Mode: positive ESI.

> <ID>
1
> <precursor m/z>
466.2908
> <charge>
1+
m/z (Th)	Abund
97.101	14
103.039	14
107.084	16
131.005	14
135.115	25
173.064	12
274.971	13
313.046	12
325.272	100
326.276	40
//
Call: lysophosphatidylethanolamine; LPE 17:1; C22H44NO7P; [M+H]+. Observed at 6.5 min.
Peaks: 325.272 C20H37O3+; 135.115 C10H15+; 107.084 C8H11+; 103.039 C4H7O3+; 97.101 C7H13+

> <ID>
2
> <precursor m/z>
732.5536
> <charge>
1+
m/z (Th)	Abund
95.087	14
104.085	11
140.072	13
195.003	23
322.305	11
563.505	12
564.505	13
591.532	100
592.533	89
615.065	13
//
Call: [M+H]+ of PE 35:1, C40H78NO8P (rule-based lipid annotation). Observed at 8.8 min.
Peaks: 591.532 C38H71O4+; 564.505 C32H71NO4P+; 195.003 C5H8O6P+

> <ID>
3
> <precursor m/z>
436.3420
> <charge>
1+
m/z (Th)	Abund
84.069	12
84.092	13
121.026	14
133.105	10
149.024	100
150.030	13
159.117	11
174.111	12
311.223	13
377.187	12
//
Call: Composition C26H46NO4+; not identified further. Confidence 0.93. Observed at 9.8 min.
Peaks: 311.223 C18H31O4+; 174.111 C8H16NO3+; 159.117 C12H15+; 149.024 C8H5O3+
Chance of each structure for C26H42O4 [M+NH4]+: Dinonyl phthalate, CCCCCCCCCOC(=O)c1ccccc1C(=O)OCCCCCCCCC: 10%; Octyl decyl phthalate, CCCCCCCCCCOC(=O)c1ccccc1C(=O)OCCCCCCCC: 5%; none of these: 85%

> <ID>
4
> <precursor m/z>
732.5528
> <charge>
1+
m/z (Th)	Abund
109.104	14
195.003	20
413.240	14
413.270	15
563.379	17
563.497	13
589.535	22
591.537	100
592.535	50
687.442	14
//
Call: phosphatidylethanolamine; PE 35:1; C40H78NO8P; [M+H]+. Sum composition; the individual chains are not resolved. Observed at 9.9 min.
Peaks: 591.537 C38H71O4+

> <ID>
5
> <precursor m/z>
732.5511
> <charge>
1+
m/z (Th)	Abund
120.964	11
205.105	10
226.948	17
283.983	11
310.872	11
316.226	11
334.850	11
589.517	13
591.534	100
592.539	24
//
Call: Fragments are those of a phosphatidylethanolamine. Mass fits PE 35:1, C40H78NO8P, as [M+H]+. Observed at 13.3 min.
Peaks: 591.534 C38H71O4+; 589.517 C38H69O4+; 316.226 C20H30NO2+

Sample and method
Source given for the study: Homo sapiens
Instrument: maXis
Preparation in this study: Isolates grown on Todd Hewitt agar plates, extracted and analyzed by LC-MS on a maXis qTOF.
This injection: medium: Todd Hewitt agar; material: clinical isolate from cystic fibrosis patient
Study: CF Strains Todd Hewitt Agar
